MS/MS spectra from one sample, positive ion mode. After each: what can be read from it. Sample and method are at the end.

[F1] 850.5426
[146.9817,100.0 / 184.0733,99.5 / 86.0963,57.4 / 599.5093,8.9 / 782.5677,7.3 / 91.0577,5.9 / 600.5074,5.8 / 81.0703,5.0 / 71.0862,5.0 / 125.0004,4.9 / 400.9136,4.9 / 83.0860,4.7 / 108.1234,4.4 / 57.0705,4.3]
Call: No annotation. Elutes at 6.3 min.

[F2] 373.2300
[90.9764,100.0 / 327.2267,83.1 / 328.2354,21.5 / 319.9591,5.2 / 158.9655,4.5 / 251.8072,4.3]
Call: Not annotated. Elutes at 6.3 min.

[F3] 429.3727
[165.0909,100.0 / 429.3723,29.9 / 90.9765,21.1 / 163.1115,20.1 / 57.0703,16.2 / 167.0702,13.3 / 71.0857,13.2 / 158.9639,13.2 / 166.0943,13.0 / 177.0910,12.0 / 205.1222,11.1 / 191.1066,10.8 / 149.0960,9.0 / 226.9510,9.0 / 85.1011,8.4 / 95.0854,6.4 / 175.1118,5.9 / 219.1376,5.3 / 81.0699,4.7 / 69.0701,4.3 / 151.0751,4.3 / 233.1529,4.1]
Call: Ion formula C29H49O2+; adduct and structure open. Class: Prenol lipids. Elutes at 6.4 min.
Peaks:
- 429.3723 C29H49O2+ (precursor)
- 233.1529 C15H21O2+
- 219.1376 C14H19O2+
- 205.1222 C13H17O2+
- 191.1066 C12H15O2+
- 177.0910 C11H13O2+
- 175.1118 C12H15O+
- 165.0909 C10H13O2+
- 163.1115 C11H15O+
- 151.0751 C9H11O2+
- 149.0960 C10H13O+
- 95.0854 C7H11+
- 85.1011 C6H13+
- 81.0699 C6H9+
- 71.0857 C5H11+
- 69.0701 C5H9+
- 57.0703 C4H9+
Possible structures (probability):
- Cc1c(C)c2c(c(C)c1O)C=CC(C)(CCCC(C)CCCC(C)CCCC(C)C)O2 as [M+H]+: 12%
- Tocopherylquinone, CC1=C(C)C(=O)C(CCC(C)(O)CCCC(C)CCCC(C)CCCC(C)C)=C(C)C1=O as [M+H-H2O]+: 9%
- Cc1c(C)c2c(c(C)c1O)CCC(C)(CCCC(C)CCCC(C)CCCC(C)(C)O)O2 as [M+H-H2O]+: 4%
- 13-hydroxy-alpha-tocopherol, Cc1c(C)c2c(c(C)c1O)CCC(C)(CCCC(C)CCCC(C)CCCC(C)CO)O2 as [M+H-H2O]+: 3%
- something else: 72%

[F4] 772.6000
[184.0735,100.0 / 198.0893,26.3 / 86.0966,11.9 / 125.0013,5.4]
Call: Unassigned. Elutes at 6.6 min.

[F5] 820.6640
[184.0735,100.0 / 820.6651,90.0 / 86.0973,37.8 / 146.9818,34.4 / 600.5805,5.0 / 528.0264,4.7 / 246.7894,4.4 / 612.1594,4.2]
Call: Unknown. Elutes at 6.6 min.

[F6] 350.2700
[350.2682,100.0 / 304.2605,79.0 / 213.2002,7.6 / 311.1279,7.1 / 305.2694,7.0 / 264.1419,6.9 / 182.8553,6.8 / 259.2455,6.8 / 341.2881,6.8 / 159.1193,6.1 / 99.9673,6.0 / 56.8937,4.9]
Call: Not annotated. Elutes at 6.8 min.

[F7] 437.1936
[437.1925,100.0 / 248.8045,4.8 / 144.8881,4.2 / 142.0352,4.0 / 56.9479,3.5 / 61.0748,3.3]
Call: No annotation. Elutes at 6.8 min.

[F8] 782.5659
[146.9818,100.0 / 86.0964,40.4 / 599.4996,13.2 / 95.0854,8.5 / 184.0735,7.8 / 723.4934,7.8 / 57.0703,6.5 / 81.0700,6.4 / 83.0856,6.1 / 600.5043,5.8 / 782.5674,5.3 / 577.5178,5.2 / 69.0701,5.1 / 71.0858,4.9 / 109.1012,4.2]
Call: [M+Na]+ of PC 34:1, C42H82NO8P. Elutes at 6.8 min.
Peaks:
- 782.5674 C42H82NNaO8P+ (precursor)
- 723.4934 C39H73NaO8P+ (C3H9N lost)
- 146.9818 C2H5NaO4P+
- 109.1012 C8H13+
- 95.0854 C7H11+
- 86.0964 C5H12N+
- 83.0856 C6H11+
- 81.0700 C6H9+
- 71.0858 C5H11+
- 69.0701 C5H9+
- 57.0703 C4H9+

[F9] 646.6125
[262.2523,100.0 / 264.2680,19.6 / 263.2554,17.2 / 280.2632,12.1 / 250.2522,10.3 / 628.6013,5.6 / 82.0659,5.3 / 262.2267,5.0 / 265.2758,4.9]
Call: Likely formula C42H79NO3 ([M+H]+, ion C42H80NO3+). Class: Sphingolipids. Elutes at 6.9 min.
Peaks:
- 628.6013 C42H78NO2+ (H2O lost)
- 280.2632 C18H34NO+
- 264.2680 C18H34N+
- 262.2523 C18H32N+
- 250.2522 C17H32N+
- 82.0659 C5H8N+

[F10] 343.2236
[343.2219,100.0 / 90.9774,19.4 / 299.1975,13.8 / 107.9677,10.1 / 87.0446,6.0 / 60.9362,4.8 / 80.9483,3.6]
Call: Not annotated. Elutes at 6.9 min.

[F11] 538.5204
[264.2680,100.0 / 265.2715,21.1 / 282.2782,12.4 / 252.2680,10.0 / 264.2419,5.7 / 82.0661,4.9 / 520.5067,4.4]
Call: Level 3: Cer 18:1;O2/16:0 | C34H67NO3 | [M+H]+. Elutes at 7.0 min.
Peaks:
- 520.5067 C34H66NO2+ (H2O lost)
- 282.2782 C18H36NO+
- 264.2680 C18H34N+
- 252.2680 C17H34N+
- 82.0661 C5H8N+

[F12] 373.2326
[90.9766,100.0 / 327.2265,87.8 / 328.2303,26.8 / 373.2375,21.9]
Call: Unknown. Elutes at 7.0 min.

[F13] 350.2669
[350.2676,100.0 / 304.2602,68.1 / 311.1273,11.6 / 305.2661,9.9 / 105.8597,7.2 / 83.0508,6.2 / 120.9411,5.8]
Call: Unknown. Elutes at 7.1 min.

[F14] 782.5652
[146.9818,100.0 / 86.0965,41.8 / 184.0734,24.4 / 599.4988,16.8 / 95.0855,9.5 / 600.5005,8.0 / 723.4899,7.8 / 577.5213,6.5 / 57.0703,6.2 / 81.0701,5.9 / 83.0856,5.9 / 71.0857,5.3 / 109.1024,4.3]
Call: [M+Na]+ of PC 34:1, C42H82NO8P. Elutes at 7.2 min.
Peaks:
- 723.4899 C39H73NaO8P+ (C3H9N lost)
- 599.4988 C37H68NaO4+
- 146.9818 C2H5NaO4P+
- 95.0855 C7H11+
- 86.0965 C5H12N+
- 83.0856 C6H11+
- 81.0701 C6H9+
- 71.0857 C5H11+
- 57.0703 C4H9+

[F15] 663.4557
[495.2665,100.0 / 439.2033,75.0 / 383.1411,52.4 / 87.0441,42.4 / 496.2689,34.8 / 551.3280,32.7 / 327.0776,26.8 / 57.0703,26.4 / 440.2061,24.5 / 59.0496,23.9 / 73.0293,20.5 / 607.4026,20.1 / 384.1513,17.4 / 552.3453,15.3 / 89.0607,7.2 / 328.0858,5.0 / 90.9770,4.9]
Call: No confident match or formula. Elutes at 7.2 min.

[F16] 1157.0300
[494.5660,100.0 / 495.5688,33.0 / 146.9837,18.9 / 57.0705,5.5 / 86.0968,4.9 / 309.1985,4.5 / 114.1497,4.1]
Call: No annotation. Elutes at 7.3 min.

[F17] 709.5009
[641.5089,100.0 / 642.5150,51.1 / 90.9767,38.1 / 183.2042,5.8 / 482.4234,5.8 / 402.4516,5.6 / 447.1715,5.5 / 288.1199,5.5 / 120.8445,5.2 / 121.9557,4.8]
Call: Unassigned. Elutes at 7.5 min.

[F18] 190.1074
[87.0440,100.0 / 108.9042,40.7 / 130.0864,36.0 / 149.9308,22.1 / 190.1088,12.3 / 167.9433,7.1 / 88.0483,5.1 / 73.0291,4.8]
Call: Ion formula C8H16NO4+; adduct and structure open. Class: Carboxylic acids and derivatives. Elutes at 7.6 min.
Peaks:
- 190.1088 C8H16NO4+ (precursor)
- 130.0864 C6H12NO2+ (C2H4O2 lost)
- 87.0440 C4H7O2+
- 73.0291 C3H5O2+

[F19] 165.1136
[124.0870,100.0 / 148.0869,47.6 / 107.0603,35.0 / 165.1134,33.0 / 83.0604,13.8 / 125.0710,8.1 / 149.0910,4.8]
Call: Ion formula C8H13N4+; adduct and structure open. Elutes at 7.7 min.
Peaks:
- 165.1134 C8H13N4+ (precursor)
- 148.0869 C8H10N3+ (NH3 lost)
- 124.0870 C6H10N3+ (C2H3N lost)
- 107.0603 C6H7N2+ (C2H6N2 lost)
- 83.0604 C4H7N2+ (C4H6N2 lost)

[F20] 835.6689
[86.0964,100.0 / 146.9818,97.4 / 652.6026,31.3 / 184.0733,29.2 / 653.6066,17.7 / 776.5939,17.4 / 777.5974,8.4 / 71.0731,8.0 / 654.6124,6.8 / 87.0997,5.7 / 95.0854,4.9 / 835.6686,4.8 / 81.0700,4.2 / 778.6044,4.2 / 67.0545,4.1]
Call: Likely formula C47H93N2O6P ([M+Na]+, ion C47H93N2NaO6P+). Class: Sphingolipids. Elutes at 7.7 min.
Peaks:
- 835.6686 C47H93N2NaO6P+ (precursor)
- 778.6044 C44H86NNaO6P+ (C3H7N lost)
- 776.5939 C44H84NNaO6P+ (C3H9N lost)
- 146.9818 C2H5NaO4P+
- 95.0854 C7H11+
- 86.0964 C5H12N+
- 81.0700 C6H9+
- 67.0545 C5H7+

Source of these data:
Species: Homo sapiens
MS platform: Q Exactive
Preparation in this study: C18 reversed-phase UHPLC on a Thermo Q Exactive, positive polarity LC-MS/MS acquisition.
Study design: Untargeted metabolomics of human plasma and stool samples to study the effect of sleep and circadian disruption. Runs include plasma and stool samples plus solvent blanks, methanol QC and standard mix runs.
Material: blood plasma
Method: C18 RP-UHPLC, positive mode, Q Exactive
Title: ONR HumanStudy
Accession: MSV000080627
